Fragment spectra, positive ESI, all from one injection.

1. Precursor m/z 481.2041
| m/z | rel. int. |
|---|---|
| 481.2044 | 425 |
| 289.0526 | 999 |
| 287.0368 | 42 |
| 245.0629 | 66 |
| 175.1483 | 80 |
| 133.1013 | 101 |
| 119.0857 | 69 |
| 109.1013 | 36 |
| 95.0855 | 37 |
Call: C22H34NaO10+; most likely C22H34O10 as [M+Na]+. No structure assigned. Retention time: 570 s.
Peak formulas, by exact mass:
- 119.0857 = C9H11+
- 133.1013 = C10H13+
- 175.1483 = C13H19+
- 245.0629 = C8H14NaO7+
- 287.0368 = C9H12NaO9+
- 289.0526 = C9H14NaO9+
- 481.2044 = precursor

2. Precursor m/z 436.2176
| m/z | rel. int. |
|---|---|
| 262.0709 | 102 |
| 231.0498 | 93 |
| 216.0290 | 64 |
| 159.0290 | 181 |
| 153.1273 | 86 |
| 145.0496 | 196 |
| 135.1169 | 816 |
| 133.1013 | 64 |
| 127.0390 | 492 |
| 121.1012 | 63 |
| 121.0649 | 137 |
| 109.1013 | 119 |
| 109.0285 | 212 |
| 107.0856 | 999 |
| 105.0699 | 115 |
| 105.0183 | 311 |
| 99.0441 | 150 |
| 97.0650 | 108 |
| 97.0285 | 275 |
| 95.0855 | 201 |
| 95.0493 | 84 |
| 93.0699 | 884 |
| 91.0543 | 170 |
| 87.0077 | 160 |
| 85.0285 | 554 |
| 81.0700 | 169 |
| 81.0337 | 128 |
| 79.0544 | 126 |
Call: C19H34NO10+; most likely C19H30O10 as [M+NH4]+. No structure assigned. Retention time: 563 s.
Peak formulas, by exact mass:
- 79.0544 = C6H7+
- 81.0337 = C5H5O+
- 81.0700 = C6H9+
- 85.0285 = C4H5O2+
- 87.0077 = C3H3O3+
- 91.0543 = C7H7+
- 93.0699 = C7H9+
- 95.0493 = C6H7O+
- 95.0855 = C7H11+
- 97.0285 = C5H5O2+
- 97.0650 = C6H9O+
- 99.0441 = C5H7O2+
- 105.0183 = C3H5O4+
- 105.0699 = C8H9+
- 107.0856 = C8H11+
- 109.0285 = C6H5O2+
- 109.1013 = C8H13+
- 121.0649 = C8H9O+
- 121.1012 = C9H13+
- 127.0390 = C6H7O3+
- 133.1013 = C10H13+
- 135.1169 = C10H15+
- 145.0496 = C6H9O4+
- 153.1273 = C10H17O+
- 159.0290 = C6H7O5+
- 216.0290 = C11H6NO4+
- 231.0498 = C9H11O7+
Chance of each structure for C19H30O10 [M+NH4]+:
- CC(C)C1=CC(OC2OC(COC(=O)CC(=O)O)C(O)C(O)C2O)C(C)(O)CC1 11%
- CC(C)C1=C(OC2OC(COC(=O)CC(=O)O)C(O)C(O)C2O)CC(C)(O)CC1 4%
- other 85%

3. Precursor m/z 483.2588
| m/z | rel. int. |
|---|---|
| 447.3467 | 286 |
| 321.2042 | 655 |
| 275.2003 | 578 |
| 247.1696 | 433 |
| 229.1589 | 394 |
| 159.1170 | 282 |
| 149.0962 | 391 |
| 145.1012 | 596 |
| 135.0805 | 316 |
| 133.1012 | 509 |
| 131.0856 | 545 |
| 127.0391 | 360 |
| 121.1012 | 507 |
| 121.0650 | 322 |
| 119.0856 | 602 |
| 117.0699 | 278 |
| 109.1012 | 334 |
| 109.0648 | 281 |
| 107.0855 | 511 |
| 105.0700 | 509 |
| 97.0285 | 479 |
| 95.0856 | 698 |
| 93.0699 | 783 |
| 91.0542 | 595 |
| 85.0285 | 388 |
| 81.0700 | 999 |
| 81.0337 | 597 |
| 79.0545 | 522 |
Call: Composition C25H39O9+; not identified further. Retention time: 564 s.
Peak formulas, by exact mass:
- 79.0545 = C6H7+
- 81.0337 = C5H5O+
- 81.0700 = C6H9+
- 85.0285 = C4H5O2+
- 91.0542 = C7H7+
- 93.0699 = C7H9+
- 95.0856 = C7H11+
- 97.0285 = C5H5O2+
- 105.0700 = C8H9+
- 107.0855 = C8H11+
- 109.0648 = C7H9O+
- 109.1012 = C8H13+
- 117.0699 = C9H9+
- 119.0856 = C9H11+
- 121.0650 = C8H9O+
- 121.1012 = C9H13+
- 127.0391 = C6H7O3+
- 131.0856 = C10H11+
- 133.1012 = C10H13+
- 135.0805 = C9H11O+
- 145.1012 = C11H13+
- 149.0962 = C10H13O+
- 159.1170 = C12H15+
- 229.1589 = C16H21O+
- 247.1696 = C16H23O2+
- 275.2003 = C18H27O2+

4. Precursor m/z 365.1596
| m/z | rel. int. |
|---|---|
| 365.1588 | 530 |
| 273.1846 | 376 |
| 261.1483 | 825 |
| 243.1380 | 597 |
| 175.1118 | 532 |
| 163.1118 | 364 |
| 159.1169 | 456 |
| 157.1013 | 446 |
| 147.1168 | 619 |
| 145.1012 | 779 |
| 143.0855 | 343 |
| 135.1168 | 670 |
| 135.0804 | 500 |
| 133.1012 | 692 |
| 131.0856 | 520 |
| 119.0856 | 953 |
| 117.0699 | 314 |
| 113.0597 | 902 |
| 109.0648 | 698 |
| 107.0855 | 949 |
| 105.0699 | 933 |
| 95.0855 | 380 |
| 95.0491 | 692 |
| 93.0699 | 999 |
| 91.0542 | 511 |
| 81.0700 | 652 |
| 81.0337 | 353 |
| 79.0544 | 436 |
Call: Composition C19H25O7+; not identified further. Retention time: 553 s.
Peak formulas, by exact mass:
- 79.0544 = C6H7+
- 81.0337 = C5H5O+
- 81.0700 = C6H9+
- 91.0542 = C7H7+
- 93.0699 = C7H9+
- 95.0491 = C6H7O+
- 95.0855 = C7H11+
- 105.0699 = C8H9+
- 107.0855 = C8H11+
- 109.0648 = C7H9O+
- 113.0597 = C6H9O2+
- 117.0699 = C9H9+
- 119.0856 = C9H11+
- 131.0856 = C10H11+
- 133.1012 = C10H13+
- 135.0804 = C9H11O+
- 135.1168 = C10H15+
- 143.0855 = C11H11+
- 145.1012 = C11H13+
- 147.1168 = C11H15+
- 157.1013 = C12H13+
- 159.1169 = C12H15+
- 163.1118 = C11H15O+
- 175.1118 = C12H15O+
- 243.1380 = C16H19O2+
- 261.1483 = C16H21O3+
- 365.1588 = precursor

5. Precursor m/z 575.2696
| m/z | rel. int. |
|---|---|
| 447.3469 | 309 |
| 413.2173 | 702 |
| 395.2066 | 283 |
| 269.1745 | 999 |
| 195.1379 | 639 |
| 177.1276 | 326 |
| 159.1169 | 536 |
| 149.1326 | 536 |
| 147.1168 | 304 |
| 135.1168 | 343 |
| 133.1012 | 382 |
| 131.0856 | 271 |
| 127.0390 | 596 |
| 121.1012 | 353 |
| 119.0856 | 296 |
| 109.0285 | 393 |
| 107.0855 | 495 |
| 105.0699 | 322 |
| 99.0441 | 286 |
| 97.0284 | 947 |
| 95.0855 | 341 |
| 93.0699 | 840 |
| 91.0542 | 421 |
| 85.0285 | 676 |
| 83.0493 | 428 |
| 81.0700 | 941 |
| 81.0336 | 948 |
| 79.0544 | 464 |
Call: Composition C27H43O13+; not identified further. Retention time: 567 s.
Peak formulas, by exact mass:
- 79.0544 = C6H7+
- 81.0336 = C5H5O+
- 81.0700 = C6H9+
- 83.0493 = C5H7O+
- 85.0285 = C4H5O2+
- 91.0542 = C7H7+
- 93.0699 = C7H9+
- 95.0855 = C7H11+
- 97.0284 = C5H5O2+
- 99.0441 = C5H7O2+
- 105.0699 = C8H9+
- 107.0855 = C8H11+
- 109.0285 = C6H5O2+
- 119.0856 = C9H11+
- 121.1012 = C9H13+
- 127.0390 = C6H7O3+
- 131.0856 = C10H11+
- 133.1012 = C10H13+
- 135.1168 = C10H15+
- 147.1168 = C11H15+
- 149.1326 = C11H17+
- 159.1169 = C12H15+
- 177.1276 = C12H17O+
- 195.1379 = C12H19O2+
- 269.1745 = C15H25O4+
- 395.2066 = C21H31O7+
- 413.2173 = C21H33O8+

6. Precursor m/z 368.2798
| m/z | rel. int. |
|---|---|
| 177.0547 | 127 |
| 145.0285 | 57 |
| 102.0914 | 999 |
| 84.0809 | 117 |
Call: Composition C21H38NO4+; not identified further. Retention time: 555 s.
Peak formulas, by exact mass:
- 84.0809 = C5H10N+
- 102.0914 = C5H12NO+
- 145.0285 = C9H5O2+
- 177.0547 = C10H9O3+

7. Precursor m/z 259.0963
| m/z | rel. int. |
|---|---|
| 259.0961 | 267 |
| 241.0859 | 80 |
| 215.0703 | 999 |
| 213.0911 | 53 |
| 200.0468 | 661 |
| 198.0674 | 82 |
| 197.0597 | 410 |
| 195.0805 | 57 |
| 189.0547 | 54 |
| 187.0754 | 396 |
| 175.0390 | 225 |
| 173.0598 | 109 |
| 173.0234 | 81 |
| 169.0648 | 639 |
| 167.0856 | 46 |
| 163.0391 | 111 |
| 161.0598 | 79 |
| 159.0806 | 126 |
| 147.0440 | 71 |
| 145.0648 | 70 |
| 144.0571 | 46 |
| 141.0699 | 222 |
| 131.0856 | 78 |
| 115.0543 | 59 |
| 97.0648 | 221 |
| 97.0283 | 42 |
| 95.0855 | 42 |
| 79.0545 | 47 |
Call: Composition C15H15O4+; not identified further. Retention time: 561 s.
Peak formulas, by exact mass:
- 79.0545 = C6H7+
- 95.0855 = C7H11+
- 97.0283 = C5H5O2+
- 97.0648 = C6H9O+
- 115.0543 = C9H7+
- 131.0856 = C10H11+
- 141.0699 = C11H9+
- 145.0648 = C10H9O+
- 147.0440 = C9H7O2+
- 159.0806 = C11H11O+
- 161.0598 = C10H9O2+
- 163.0391 = C9H7O3+
- 167.0856 = C13H11+
- 169.0648 = C12H9O+
- 173.0598 = C11H9O2+
- 175.0390 = C10H7O3+
- 187.0754 = C12H11O2+
- 189.0547 = C11H9O3+
- 195.0805 = C14H11O+
- 197.0597 = C13H9O2+
- 200.0468 = C12H8O3+•
- 213.0911 = C14H13O2+
- 215.0703 = C13H11O3+
- 241.0859 = C15H13O3+
- 259.0961 = precursor

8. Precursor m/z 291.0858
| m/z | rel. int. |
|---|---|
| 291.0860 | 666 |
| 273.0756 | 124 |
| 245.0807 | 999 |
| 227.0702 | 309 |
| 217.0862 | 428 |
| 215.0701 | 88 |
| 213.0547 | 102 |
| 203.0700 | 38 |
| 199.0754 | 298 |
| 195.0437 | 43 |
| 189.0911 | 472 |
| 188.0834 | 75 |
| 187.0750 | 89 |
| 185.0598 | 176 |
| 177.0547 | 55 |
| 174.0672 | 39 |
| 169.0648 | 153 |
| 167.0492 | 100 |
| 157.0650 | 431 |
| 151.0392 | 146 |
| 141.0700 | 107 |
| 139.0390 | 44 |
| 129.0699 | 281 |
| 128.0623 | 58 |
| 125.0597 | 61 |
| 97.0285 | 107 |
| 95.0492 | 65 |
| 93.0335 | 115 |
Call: C15H15O6+; most likely C15H14O6 as [M+H]+. No structure assigned. Retention time: 555 s.
Peak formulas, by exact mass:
- 93.0335 = C6H5O+
- 95.0492 = C6H7O+
- 97.0285 = C5H5O2+
- 125.0597 = C7H9O2+
- 129.0699 = C10H9+
- 139.0390 = C7H7O3+
- 141.0700 = C11H9+
- 151.0392 = C8H7O3+
- 157.0650 = C11H9O+
- 167.0492 = C12H7O+
- 169.0648 = C12H9O+
- 177.0547 = C10H9O3+
- 185.0598 = C12H9O2+
- 187.0750 = C12H11O2+
- 189.0911 = C12H13O2+
- 195.0437 = C13H7O2+
- 199.0754 = C13H11O2+
- 213.0547 = C13H9O3+
- 215.0701 = C13H11O3+
- 217.0862 = C13H13O3+
- 227.0702 = C14H11O3+
- 245.0807 = C14H13O4+
- 273.0756 = C15H13O5+
- 291.0860 = precursor

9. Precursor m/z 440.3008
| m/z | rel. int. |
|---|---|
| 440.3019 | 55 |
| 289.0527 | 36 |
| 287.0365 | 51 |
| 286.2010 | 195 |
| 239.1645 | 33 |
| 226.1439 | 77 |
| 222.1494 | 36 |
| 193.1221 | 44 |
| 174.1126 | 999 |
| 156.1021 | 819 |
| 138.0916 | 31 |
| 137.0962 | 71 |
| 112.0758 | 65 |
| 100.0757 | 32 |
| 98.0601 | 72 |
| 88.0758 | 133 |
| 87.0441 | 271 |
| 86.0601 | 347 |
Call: Best ion formula, uncertain: C24H42NO6+. Retention time: 558 s.
Peak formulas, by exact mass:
- 86.0601 = C4H8NO+
- 87.0441 = C4H7O2+
- 88.0758 = C4H10NO+
- 98.0601 = C5H8NO+
- 112.0758 = C6H10NO+
- 137.0962 = C9H13O+
- 156.1021 = C8H14NO2+
- 174.1126 = C8H16NO3+
- 193.1221 = C12H17O2+
- 226.1439 = C12H20NO3+
- 286.2010 = C15H28NO4+
- 440.3019 = precursor

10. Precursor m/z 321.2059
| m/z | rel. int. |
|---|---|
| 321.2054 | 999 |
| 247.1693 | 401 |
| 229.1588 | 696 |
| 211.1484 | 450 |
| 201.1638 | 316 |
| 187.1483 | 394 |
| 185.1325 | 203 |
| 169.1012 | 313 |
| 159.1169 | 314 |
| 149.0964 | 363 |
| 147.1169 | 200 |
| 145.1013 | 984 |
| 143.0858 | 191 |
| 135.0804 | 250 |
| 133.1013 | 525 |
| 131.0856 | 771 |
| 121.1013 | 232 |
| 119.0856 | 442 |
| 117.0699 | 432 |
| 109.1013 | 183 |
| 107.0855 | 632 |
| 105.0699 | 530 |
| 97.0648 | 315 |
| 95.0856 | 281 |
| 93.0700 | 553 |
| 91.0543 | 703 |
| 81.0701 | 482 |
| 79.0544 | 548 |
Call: C19H29O4+; most likely C19H28O4 as [M+H]+. No structure assigned. Retention time: 556 s.
Peak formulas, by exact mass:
- 79.0544 = C6H7+
- 81.0701 = C6H9+
- 91.0543 = C7H7+
- 93.0700 = C7H9+
- 95.0856 = C7H11+
- 97.0648 = C6H9O+
- 105.0699 = C8H9+
- 107.0855 = C8H11+
- 109.1013 = C8H13+
- 117.0699 = C9H9+
- 119.0856 = C9H11+
- 121.1013 = C9H13+
- 131.0856 = C10H11+
- 133.1013 = C10H13+
- 135.0804 = C9H11O+
- 143.0858 = C11H11+
- 145.1013 = C11H13+
- 147.1169 = C11H15+
- 149.0964 = C10H13O+
- 159.1169 = C12H15+
- 169.1012 = C13H13+
- 185.1325 = C14H17+
- 187.1483 = C14H19+
- 201.1638 = C15H21+
- 211.1484 = C16H19+
- 229.1588 = C16H21O+
- 247.1693 = C16H23O2+
- 321.2054 = precursor

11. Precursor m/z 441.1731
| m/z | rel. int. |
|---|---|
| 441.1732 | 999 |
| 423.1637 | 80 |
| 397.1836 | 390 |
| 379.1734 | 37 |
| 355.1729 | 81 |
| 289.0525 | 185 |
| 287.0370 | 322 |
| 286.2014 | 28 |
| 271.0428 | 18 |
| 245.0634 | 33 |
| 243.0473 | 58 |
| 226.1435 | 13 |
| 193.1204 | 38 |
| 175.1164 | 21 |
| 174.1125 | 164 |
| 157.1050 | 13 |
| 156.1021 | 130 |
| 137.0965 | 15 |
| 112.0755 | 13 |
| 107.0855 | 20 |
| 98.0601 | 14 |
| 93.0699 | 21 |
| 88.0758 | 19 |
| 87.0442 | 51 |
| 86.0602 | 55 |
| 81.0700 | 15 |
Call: C19H30NaO10+; most likely C19H30O10 as [M+Na]+. No structure assigned. Retention time: 561 s.
Peak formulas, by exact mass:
- 87.0442 = C4H7O2+
- 93.0699 = C7H9+
- 107.0855 = C8H11+
- 193.1204 = C10H18NaO2+
- 243.0473 = C8H12NaO7+
- 245.0634 = C8H14NaO7+
- 271.0428 = C9H12NaO8+
- 287.0370 = C9H12NaO9+
- 289.0525 = C9H14NaO9+
- 355.1729 = C16H28NaO7+
- 379.1734 = C18H28NaO7+
- 397.1836 = C18H30NaO8+
- 423.1637 = C19H28NaO9+
- 441.1732 = precursor

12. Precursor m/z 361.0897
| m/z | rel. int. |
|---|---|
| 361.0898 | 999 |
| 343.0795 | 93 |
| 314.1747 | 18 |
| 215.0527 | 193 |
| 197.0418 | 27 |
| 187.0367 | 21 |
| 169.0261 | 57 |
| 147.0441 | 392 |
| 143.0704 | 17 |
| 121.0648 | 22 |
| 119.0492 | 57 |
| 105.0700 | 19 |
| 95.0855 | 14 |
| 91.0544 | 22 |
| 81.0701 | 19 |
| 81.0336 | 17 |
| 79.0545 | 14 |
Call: Formula C16H18O8, ion [M+Na]+. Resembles 1,3,4-trihydroxy-5-[(E)-3-(4-hydroxyphenyl)prop-2-enoyl]oxycyclohexane-1-carboxylic acid (O=C(C=Cc1ccc(O)cc1)OC1CC(O)(C(=O)O)CC(O)C1O) but not peak for peak; possibly an isomer. Class: Organic oxygen compounds / Organooxygen compounds. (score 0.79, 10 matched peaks). Retention time: 560 s.
Peak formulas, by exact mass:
- 91.0544 = C7H7+
- 119.0492 = C8H7O+
- 147.0441 = C9H7O2+
- 169.0261 = C9H6NaO2+
- 187.0367 = C9H8NaO3+
- 197.0418 = C7H10NaO5+
- 215.0527 = C7H12NaO6+
- 343.0795 = C16H16NaO7+
- 361.0898 = precursor

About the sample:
Species: Solanum lycopersicum
Acquired on: Q Exactive
Preparation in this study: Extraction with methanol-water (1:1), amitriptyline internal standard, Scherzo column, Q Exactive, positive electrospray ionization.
Extract: methanol-water (1:1)
Method: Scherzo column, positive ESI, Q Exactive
Material: Leaves
Project: Tomato Endophyte Positive Mode
